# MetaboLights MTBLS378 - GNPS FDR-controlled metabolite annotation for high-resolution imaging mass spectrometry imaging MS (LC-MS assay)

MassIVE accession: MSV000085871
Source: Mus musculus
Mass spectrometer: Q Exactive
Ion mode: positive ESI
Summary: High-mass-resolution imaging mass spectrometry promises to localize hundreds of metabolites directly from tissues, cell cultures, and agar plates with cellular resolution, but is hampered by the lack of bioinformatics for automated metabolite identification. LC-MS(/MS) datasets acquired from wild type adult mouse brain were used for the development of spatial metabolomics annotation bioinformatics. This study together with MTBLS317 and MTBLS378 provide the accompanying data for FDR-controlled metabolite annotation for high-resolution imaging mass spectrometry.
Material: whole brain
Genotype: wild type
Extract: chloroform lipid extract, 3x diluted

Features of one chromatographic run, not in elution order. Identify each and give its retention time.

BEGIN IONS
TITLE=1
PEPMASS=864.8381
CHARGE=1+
591.5716 100 C39H75O3+
565.5564 37 C37H73O3+
563.5408 28 C37H71O3+
577.5192 11
579.5355 11 C37H71O4+
71.0864 9 C5H11+
85.1018 8 C6H13+
97.1018 5 C7H13+
83.0863 3
111.1174 3
END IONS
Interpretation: C55H110NO5+; most likely C55H106O5 as [M+NH4]+. No structure assigned. Likely class: Glycerolipids. RT = 1466 s

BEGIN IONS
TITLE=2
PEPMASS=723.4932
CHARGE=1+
625.5170 100 C39H70NaO4+ (H3PO4 lost)
603.5363 45
723.4900 39 precursor
120.9665 15
END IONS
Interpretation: [M+Na]+ of PA 36:2, C39H73O8P. Another ion of the same compound would help confirm this. RT = 1623 s

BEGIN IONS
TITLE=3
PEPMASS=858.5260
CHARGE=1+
207.9986 100 C3H8NNaO6P+
184.0737 66
673.5164 27
858.5168 18 precursor
651.5383 14
250.0906 6 C7H17NNaO7+
723.4960 5
284.8362 5
475.2167 5
771.4799 5
533.7218 4
317.2412 4
279.1186 4
155.0366 4
179.9936 3
END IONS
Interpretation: C46H78NNaO10P+; most likely C46H78NO10P as [M+Na]+. No structure assigned. Likely class: Glycerophospholipids. RT = 1461 s

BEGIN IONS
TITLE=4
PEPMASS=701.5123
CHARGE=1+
603.5355 100 C39H71O4+ (H3PO4 lost)
71.0533 14
71.0577 12
339.2899 10 C21H39O3+
265.2531 5 C18H33O+
END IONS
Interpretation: C39H74O8P+; most likely C39H73O8P as [M+H]+. No structure assigned. Likely class: Glycerophospholipids. RT = 1619 s

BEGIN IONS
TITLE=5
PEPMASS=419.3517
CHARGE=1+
107.0497 100 C7H7O+
149.0601 34 C9H9O2+
216.0635 7
77.9540 6
89.9515 5
END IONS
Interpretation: Composition C27H47O3+; not identified further. RT = 1505 s.
Chance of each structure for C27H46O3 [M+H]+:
- octadecyl 3-(4-hydroxyphenyl)propanoate, CCCCCCCCCCCCCCCCCCOC(=O)CCc1ccc(O)cc1, p=0.26
- 21-(4-hydroxyphenyl)henicosanoic acid, O=C(O)CCCCCCCCCCCCCCCCCCCCc1ccc(O)cc1, p=0.10
- 3-(4-hydroxyphenyl)propyl octadecanoate, CCCCCCCCCCCCCCCCCC(=O)OCCCc1ccc(O)cc1, p=0.08
- nonadecyl 2-(4-hydroxyphenyl)acetate, CCCCCCCCCCCCCCCCCCCOC(=O)Cc1ccc(O)cc1, p=0.05
- CCCCCCCCCCCCCCCC(=O)OCc1ccc(OC(C)(C)C)cc1 (in silico), p=0.03
- not listed, p=0.48

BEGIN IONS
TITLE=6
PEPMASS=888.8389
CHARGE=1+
605.5507 100 C39H73O4+
631.5662 22 C41H75O4+
603.5353 12 C39H71O4+
577.5193 6 C37H69O4+
266.2854 6 C18H36N+
184.0743 4
END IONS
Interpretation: C57H110NO5+; most likely C57H106O5 as [M+NH4]+. No structure assigned. Likely class: Glycerolipids. RT = 1452 s

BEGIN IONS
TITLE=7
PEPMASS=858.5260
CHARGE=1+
184.0735 100
207.9985 50 C3H8NNaO6P+
673.5131 12
858.5238 7 precursor
185.0777 6
651.5339 5
673.6154 3
771.4910 3
86.0972 3
END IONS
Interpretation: Composition C46H78NNaO10P+; not identified further. Likely class: Glycerophospholipids. RT = 1731 s

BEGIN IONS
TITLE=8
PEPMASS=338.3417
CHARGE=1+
338.3422 100 precursor
303.3059 16 C22H39+ (H2O + NH3 lost)
321.3158 15 C22H41O+ (NH3 lost)
149.1331 11 C11H17+ (C11H27NO lost)
249.7497 10
97.1016 10 C7H13+
246.1953 7
63.9624 5
END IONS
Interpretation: Composition C22H44NO+; not identified further. RT = 1453 s

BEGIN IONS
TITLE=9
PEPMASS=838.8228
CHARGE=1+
565.5562 100 C37H73O3+
537.5251 19 C35H69O3+
551.5029 12
653.5435 10
71.0864 10 C5H11+
85.1018 10 C6H13+
579.5357 7
END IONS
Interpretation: C53H108NO5+; most likely C53H104O5 as [M+NH4]+. No structure assigned. Likely class: Glycerolipids. RT = 1464 s

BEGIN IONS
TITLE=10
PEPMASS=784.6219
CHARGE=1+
395.3522 100 C25H47O3+
390.2769 32 C20H41NO4P+
184.0737 17
367.3231 12 C26H41N+•
393.3358 10 C25H45O3+
339.2909 5 C21H39O3+
601.5101 3
END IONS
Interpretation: C45H87NO7P+; most likely C45H86NO7P as [M+H]+. No structure assigned. Likely class: Glycerophospholipids. RT = 1456 s

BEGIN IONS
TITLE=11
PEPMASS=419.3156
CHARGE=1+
107.0496 100 C7H7O+
149.0601 28 C9H9O2+
387.4206 7
323.3963 7
335.1022 6
166.8247 6
71.0864 6 C5H11+
END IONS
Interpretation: C26H43O4+; most likely C26H42O4 as [M+H]+. No structure assigned. RT = 1479 s

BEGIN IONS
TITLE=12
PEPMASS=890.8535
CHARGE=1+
605.5507 100 C39H73O4+
633.5831 75 C41H77O4+
607.5668 17 C39H75O4+
71.0492 14 C4H7O+
71.0536 12
551.5046 10 C35H67O4+
579.5352 8 C37H71O4+
577.5175 5 C37H69O4+
268.3006 5 C18H38N+
723.4290 3
END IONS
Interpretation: Ion formula probably C57H112NO5+. RT = 1482 s

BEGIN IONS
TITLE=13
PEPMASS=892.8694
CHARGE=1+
619.6031 100 C41H79O3+
593.5867 32 C39H77O3+
591.5713 22
565.5549 20
563.5404 11 C37H71O3+
71.0864 11 C5H11+
85.1019 9 C6H13+
577.5219 8
605.5513 7
355.0708 7
537.5209 3
551.5033 3 C35H67O4+
END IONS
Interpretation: Level 3: C57H110O5 | [M+NH4]+ | TG O-54:1 or isomer. Belongs to ether triacylglycerol. RT = 1493 s
